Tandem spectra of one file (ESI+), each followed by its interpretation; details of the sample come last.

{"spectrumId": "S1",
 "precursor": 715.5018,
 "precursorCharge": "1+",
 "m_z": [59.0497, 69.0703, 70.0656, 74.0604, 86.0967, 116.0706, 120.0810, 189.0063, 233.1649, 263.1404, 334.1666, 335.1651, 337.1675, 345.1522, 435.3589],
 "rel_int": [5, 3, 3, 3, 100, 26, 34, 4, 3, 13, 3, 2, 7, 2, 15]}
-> C40H67N4O7+; most likely C40H66N4O7 as [M+H]+. No structure assigned. Likely class: Polypeptides. Confidence 0.94. RT 472 s.
Assigned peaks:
  59.0497 C3H7O+
  86.0967 C5H12N+
  116.0706 C5H10NO2+
  120.0810 C8H10N+
  263.1404 C14H19N2O3+
  337.1675 C19H21N4O2+
  435.3589 C26H47N2O3+

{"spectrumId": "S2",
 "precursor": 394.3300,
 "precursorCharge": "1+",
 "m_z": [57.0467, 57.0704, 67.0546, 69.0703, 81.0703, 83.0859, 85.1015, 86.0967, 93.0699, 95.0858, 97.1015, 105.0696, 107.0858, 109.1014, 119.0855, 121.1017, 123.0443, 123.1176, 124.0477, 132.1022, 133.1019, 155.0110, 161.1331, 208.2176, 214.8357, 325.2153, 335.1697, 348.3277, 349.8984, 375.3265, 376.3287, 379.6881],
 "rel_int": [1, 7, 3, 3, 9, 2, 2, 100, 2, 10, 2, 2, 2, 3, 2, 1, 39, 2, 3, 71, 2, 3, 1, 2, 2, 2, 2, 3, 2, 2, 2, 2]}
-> C24H43NO3, seen as [M+H]+: FA 18:2 amide of leucine. Class: N-acyl amide. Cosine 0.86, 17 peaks. RT 473 s.
Assigned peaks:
  57.0704 C4H9+
  67.0546 C5H7+
  69.0703 C5H9+
  81.0703 C6H9+
  83.0859 C6H11+
  86.0967 C5H12N+
  93.0699 C7H9+
  95.0858 C7H11+
  97.1015 C7H13+
  107.0858 C8H11+
  109.1014 C8H13+
  121.1017 C9H13+
  123.0443 C7H7O2+
  123.1176 C9H15+
  132.1022 C6H14NO2+
  133.1019 C10H13+
  161.1331 C12H17+
  348.3277 C23H42NO+ loss of CH2O2

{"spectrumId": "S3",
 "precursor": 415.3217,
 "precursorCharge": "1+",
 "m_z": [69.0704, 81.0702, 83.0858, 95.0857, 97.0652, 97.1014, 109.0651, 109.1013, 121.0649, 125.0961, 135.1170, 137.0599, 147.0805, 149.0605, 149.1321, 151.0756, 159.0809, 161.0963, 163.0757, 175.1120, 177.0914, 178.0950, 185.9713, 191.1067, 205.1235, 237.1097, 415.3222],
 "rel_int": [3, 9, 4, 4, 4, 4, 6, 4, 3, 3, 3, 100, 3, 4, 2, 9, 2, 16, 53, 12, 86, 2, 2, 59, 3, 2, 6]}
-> Composition C27H43O3+; not identified further. Likely class: Prenol lipids. Confidence 0.99. RT 477 s.
Ranked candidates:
  0.24 Cc1cc(O)cc2c1OC(C)(CCCC(C)CCCC(C)CCCC(C)C(=O)O)CC2 as [M+H-H2O]+
  0.04 CC(C)=CCC(=O)C(C)CCCC(C)CCCC1(C)CCc2cc(O)cc(C)c2O1 as [M+H]+ (in silico)
  0.72 none of these
Assigned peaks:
  81.0702 C6H9+
  95.0857 C7H11+
  97.1014 C7H13+
  109.0651 C7H9O+
  109.1013 C8H13+
  137.0599 C8H9O2+
  151.0756 C9H11O2+
  161.0963 C11H13O+
  163.0757 C10H11O2+
  175.1120 C12H15O+
  177.0914 C11H13O2+
  191.1067 C12H15O2+
  415.3222 C27H43O3+ precursor

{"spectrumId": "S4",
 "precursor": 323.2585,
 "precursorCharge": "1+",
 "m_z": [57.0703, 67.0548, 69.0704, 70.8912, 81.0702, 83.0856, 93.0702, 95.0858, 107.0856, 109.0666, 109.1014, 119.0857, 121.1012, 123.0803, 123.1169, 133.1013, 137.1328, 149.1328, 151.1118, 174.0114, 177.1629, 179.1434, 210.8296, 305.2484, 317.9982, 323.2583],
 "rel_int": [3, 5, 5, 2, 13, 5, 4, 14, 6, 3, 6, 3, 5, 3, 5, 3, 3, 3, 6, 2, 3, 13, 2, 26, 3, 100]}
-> C20H35O3+; most likely C20H34O3 as [M+H]+. No structure assigned. Likely class: Hydroxy acids and derivatives. Confidence 0.84. RT 478 s.
Ranked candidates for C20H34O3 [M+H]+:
  0.19 CCCc1oc(CCCCCCCCCCC(=O)O)c(C)c1C
  0.10 CCCCCc1oc(CCCCCCCCC(=O)O)c(C)c1C
  0.71 none of these
Assigned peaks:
  57.0703 C4H9+
  67.0548 C5H7+
  69.0704 C5H9+
  81.0702 C6H9+
  83.0856 C6H11+
  93.0702 C7H9+
  95.0858 C7H11+
  107.0856 C8H11+
  109.1014 C8H13+
  119.0857 C9H11+
  121.1012 C9H13+
  123.0803 C8H11O+
  123.1169 C9H15+
  133.1013 C10H13+ loss of C10H22O3
  137.1328 C10H17+ loss of C10H18O3
  149.1328 C11H17+ loss of C9H18O3
  151.1118 C10H15O+ loss of C10H20O2
  179.1434 C12H19O+ loss of C8H16O2
  305.2484 C20H33O2+ loss of H2O
  323.2583 C20H35O3+ precursor

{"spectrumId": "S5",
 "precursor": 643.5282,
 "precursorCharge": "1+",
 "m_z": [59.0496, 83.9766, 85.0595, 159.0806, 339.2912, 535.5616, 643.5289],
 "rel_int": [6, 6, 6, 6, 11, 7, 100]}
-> No annotation. RT 478 s.

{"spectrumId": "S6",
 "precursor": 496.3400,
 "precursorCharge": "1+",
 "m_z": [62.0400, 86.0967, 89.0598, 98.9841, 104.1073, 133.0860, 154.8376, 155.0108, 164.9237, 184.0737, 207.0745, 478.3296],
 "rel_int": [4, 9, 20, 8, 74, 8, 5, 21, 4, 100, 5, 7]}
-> LPC 16:0, C24H50NO7P, [M+H]+; lysophosphatidylcholine by its class-specific fragments. RT 480 s.
Assigned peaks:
  86.0967 C5H12N+
  98.9841 H4O4P+
  104.1073 C5H14NO+
  155.0108 C3H8O5P+
  184.0737 C5H15NO4P+
  478.3296 C24H49NO6P+ loss of H2O

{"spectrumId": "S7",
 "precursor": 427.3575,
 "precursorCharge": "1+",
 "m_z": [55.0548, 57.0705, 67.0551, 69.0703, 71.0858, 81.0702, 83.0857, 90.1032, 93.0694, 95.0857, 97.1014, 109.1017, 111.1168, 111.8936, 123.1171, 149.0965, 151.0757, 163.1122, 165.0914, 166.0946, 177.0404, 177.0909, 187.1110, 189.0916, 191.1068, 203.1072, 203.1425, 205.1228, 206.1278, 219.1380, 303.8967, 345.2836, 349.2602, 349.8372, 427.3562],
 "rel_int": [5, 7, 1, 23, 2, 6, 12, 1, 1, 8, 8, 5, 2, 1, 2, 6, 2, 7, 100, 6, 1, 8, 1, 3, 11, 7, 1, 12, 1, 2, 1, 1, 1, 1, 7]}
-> Composition C29H47O2+; not identified further. Likely class: Prenol lipids. Confidence 0.99. RT 482 s.
Assigned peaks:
  55.0548 C4H7+
  57.0705 C4H9+
  69.0703 C5H9+
  81.0702 C6H9+
  83.0857 C6H11+
  95.0857 C7H11+
  97.1014 C7H13+
  109.1017 C8H13+
  149.0965 C10H13O+
  163.1122 C11H15O+
  165.0914 C10H13O2+
  177.0909 C11H13O2+
  191.1068 C12H15O2+
  203.1072 C13H15O2+
  205.1228 C13H17O2+
  427.3562 C29H47O2+ precursor

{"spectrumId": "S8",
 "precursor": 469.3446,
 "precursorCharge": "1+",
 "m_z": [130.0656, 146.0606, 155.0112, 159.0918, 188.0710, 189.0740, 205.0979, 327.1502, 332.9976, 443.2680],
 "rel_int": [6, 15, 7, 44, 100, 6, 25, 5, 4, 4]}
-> C29H45N2O3+; most likely C29H44N2O3 as [M+H]+. No structure assigned. Likely class: Carboxylic acids and derivatives. Confidence 0.98. RT 482 s.
Assigned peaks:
  130.0656 C9H8N+
  146.0606 C9H8NO+
  159.0918 C10H11N2+
  188.0710 C11H10NO2+
  205.0979 C11H13N2O2+

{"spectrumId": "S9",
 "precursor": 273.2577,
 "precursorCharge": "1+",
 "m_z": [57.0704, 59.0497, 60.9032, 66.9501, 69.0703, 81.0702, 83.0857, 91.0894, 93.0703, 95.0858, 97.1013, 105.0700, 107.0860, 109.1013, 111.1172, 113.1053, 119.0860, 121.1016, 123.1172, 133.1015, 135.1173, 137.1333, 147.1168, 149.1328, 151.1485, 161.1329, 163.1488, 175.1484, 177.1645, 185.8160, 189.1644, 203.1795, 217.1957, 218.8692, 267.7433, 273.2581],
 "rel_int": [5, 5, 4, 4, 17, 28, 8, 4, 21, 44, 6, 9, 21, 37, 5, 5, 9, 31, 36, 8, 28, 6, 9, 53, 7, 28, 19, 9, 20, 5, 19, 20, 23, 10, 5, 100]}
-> Composition C20H33+; not identified further. Confidence 1.00. RT 484 s.
Assigned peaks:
  57.0704 C4H9+
  69.0703 C5H9+
  81.0702 C6H9+ loss of C14H24
  83.0857 C6H11+ loss of C14H22
  93.0703 C7H9+ loss of C13H24
  95.0858 C7H11+ loss of C13H22
  97.1013 C7H13+ loss of C13H20
  105.0700 C8H9+ loss of C12H24
  107.0860 C8H11+ loss of C12H22
  109.1013 C8H13+ loss of C12H20
  111.1172 C8H15+ loss of C12H18
  119.0860 C9H11+ loss of C11H22
  121.1016 C9H13+ loss of C11H20
  123.1172 C9H15+ loss of C11H18
  133.1015 C10H13+ loss of C10H20
  135.1173 C10H15+ loss of C10H18
  137.1333 C10H17+ loss of C10H16
  147.1168 C11H15+ loss of C9H18
  149.1328 C11H17+ loss of C9H16
  151.1485 C11H19+ loss of C9H14
  161.1329 C12H17+ loss of C8H16
  163.1488 C12H19+ loss of C8H14
  175.1484 C13H19+ loss of C7H14
  177.1645 C13H21+ loss of C7H12
  189.1644 C14H21+ loss of C6H12
  203.1795 C15H23+ loss of C5H10
  217.1957 C16H25+ loss of C4H8
  273.2581 C20H33+ precursor

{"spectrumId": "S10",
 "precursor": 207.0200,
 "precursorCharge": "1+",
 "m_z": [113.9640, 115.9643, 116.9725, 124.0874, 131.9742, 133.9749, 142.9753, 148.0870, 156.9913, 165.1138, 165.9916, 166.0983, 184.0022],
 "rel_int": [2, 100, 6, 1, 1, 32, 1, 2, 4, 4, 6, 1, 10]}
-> Not annotated. RT 488 s.

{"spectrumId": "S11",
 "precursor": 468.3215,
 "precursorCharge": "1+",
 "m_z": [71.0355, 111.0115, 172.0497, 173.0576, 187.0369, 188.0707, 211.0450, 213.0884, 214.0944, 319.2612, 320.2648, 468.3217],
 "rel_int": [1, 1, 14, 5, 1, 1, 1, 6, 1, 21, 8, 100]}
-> Not annotated. RT 493 s.

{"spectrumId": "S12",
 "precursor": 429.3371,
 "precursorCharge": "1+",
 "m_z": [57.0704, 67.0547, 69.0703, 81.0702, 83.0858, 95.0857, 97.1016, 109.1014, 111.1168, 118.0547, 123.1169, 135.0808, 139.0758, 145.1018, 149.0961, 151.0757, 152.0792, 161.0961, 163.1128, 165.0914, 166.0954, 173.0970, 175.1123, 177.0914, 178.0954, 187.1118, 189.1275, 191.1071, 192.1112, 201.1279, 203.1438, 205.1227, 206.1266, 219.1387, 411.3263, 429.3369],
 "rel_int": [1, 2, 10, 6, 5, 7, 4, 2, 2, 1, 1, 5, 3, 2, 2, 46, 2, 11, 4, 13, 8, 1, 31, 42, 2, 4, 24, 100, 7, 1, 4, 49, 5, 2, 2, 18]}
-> Composition C28H45O3+; not identified further. Likely class: Prenol lipids. Confidence 1.00. RT 493 s.
Assigned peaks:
  69.0703 C5H9+
  81.0702 C6H9+
  83.0858 C6H11+
  95.0857 C7H11+
  97.1016 C7H13+
  135.0808 C9H11O+
  151.0757 C9H11O2+
  161.0961 C11H13O+
  165.0914 C10H13O2+
  175.1123 C12H15O+
  177.0914 C11H13O2+
  187.1118 C13H15O+
  189.1275 C13H17O+
  191.1071 C12H15O2+
  203.1438 C14H19O+
  205.1227 C13H17O2+
  429.3369 C28H45O3+ precursor

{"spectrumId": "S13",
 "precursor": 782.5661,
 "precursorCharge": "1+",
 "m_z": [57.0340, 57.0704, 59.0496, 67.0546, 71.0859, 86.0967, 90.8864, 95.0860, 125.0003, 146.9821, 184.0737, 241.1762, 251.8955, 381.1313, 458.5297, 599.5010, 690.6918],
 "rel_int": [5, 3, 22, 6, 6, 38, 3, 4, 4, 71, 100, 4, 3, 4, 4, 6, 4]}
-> Composition C42H82NNaO8P+; not identified further. Likely class: Glycerophospholipids. Confidence 0.95. RT 494 s.
Assigned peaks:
  57.0340 C3H5O+
  59.0496 C3H7O+
  67.0546 C5H7+
  71.0859 C5H11+
  86.0967 C5H12N+
  146.9821 C2H5NaO4P+
  599.5010 C37H68NaO4+ loss of C5H14NO4P

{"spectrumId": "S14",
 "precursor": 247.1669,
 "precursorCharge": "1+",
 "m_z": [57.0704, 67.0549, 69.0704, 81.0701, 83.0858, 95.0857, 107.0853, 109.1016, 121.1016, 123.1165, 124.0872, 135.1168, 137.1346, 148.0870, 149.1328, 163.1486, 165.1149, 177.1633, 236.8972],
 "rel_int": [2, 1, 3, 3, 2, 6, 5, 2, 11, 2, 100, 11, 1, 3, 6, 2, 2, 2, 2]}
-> Composition C12H19N6+; not identified further. Confidence 0.98. RT 499 s.
Assigned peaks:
  95.0857 C7H11+ loss of C5H8N6
  107.0853 C8H11+ loss of C4H8N6
  124.0872 C6H10N3+ loss of C6H9N3

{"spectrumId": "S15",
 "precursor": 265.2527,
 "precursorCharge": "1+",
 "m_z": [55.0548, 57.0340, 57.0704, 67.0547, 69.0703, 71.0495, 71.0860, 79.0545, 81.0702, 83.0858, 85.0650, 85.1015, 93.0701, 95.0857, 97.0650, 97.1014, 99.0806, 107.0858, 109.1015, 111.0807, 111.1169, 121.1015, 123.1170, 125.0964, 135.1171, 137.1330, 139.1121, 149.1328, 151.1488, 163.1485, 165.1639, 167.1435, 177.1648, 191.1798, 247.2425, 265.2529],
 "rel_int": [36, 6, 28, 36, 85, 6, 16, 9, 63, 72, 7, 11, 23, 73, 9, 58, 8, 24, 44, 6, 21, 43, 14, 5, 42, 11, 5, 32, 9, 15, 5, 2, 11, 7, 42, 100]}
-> C18H34O2, seen as [M+H-H2O]+: FA 18:1. Double-bond position and branching are not determined. Compound class: fatty acid. RT 503 s.
Assigned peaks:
  55.0548 C4H7+
  57.0340 C3H5O+
  57.0704 C4H9+
  67.0547 C5H7+ loss of C13H26O
  69.0703 C5H9+ loss of C13H24O
  71.0495 C4H7O+ loss of C14H26
  71.0860 C5H11+ loss of C13H22O
  79.0545 C6H7+ loss of C12H26O
  81.0702 C6H9+ loss of C12H24O
  83.0858 C6H11+ loss of C12H22O
  85.0650 C5H9O+ loss of C13H24
  85.1015 C6H13+ loss of C12H20O
  93.0701 C7H9+ loss of C11H24O
  95.0857 C7H11+ loss of C11H22O
  97.0650 C6H9O+ loss of C12H24
  97.1014 C7H13+ loss of C11H20O
  99.0806 C6H11O+ loss of C12H22
  107.0858 C8H11+ loss of C10H22O
  109.1015 C8H13+ loss of C10H20O
  111.0807 C7H11O+ loss of C11H22
  111.1169 C8H15+ loss of C10H18O
  121.1015 C9H13+ loss of C9H20O
  123.1170 C9H15+ loss of C9H18O
  125.0964 C8H13O+ loss of C10H20
  135.1171 C10H15+ loss of C8H18O
  137.1330 C10H17+ loss of C8H16O
  139.1121 C9H15O+ loss of C9H18
  149.1328 C11H17+ loss of C7H16O
  151.1488 C11H19+ loss of C7H14O
  163.1485 C12H19+ loss of C6H14O
  165.1639 C12H21+ loss of C6H12O
  177.1648 C13H21+ loss of C5H12O
  191.1798 C14H23+ loss of C4H10O
  247.2425 C18H31+ loss of H2O
  265.2529 C18H33O+ precursor

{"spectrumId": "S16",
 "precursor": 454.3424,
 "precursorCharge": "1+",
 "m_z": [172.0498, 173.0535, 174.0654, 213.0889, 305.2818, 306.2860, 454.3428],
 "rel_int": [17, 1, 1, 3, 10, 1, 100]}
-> Not annotated. RT 508 s.

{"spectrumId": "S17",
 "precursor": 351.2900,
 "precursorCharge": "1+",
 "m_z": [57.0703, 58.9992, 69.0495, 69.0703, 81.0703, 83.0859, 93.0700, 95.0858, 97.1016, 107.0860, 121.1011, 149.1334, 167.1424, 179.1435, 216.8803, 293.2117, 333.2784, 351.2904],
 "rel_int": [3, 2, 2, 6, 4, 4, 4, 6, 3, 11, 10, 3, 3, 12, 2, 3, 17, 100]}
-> Composition C22H39O3+; not identified further. Confidence 1.00. RT 511 s.
Assigned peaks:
  57.0703 C4H9+
  69.0703 C5H9+
  81.0703 C6H9+
  83.0859 C6H11+
  93.0700 C7H9+
  95.0858 C7H11+
  97.1016 C7H13+
  107.0860 C8H11+
  121.1011 C9H13+
  149.1334 C11H17+
  167.1424 C11H19O+ loss of C11H20O2
  179.1435 C12H19O+ loss of C10H20O2
  293.2117 C18H29O3+ loss of C4H10
  333.2784 C22H37O2+ loss of H2O
  351.2904 C22H39O3+ precursor

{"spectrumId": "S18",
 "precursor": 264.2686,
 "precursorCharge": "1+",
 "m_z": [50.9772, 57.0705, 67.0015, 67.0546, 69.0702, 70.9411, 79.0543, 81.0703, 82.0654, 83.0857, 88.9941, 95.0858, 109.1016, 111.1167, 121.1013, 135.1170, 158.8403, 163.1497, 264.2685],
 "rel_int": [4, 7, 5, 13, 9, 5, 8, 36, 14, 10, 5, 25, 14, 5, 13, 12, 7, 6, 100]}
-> Composition C18H34N+; not identified further. Confidence 0.99. RT 529 s.
Assigned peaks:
  57.0705 C4H9+
  67.0546 C5H7+ loss of C13H27N
  69.0702 C5H9+ loss of C13H25N
  79.0543 C6H7+ loss of C12H27N
  81.0703 C6H9+ loss of C12H25N
  82.0654 C5H8N+ loss of C13H26
  83.0857 C6H11+ loss of C12H23N
  95.0858 C7H11+ loss of C11H23N
  109.1016 C8H13+ loss of C10H21N
  111.1167 C8H15+ loss of C10H19N
  121.1013 C9H13+ loss of C9H21N
  135.1170 C10H15+ loss of C8H19N
  264.2685 C18H34N+ precursor

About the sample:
Species: Mus musculus
MS platform: Q Exactive
Material: caecum
Extract: methanol-water (1:1)
Method: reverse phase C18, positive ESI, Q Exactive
Data set: ABX 3D Mouse Plates 1-16
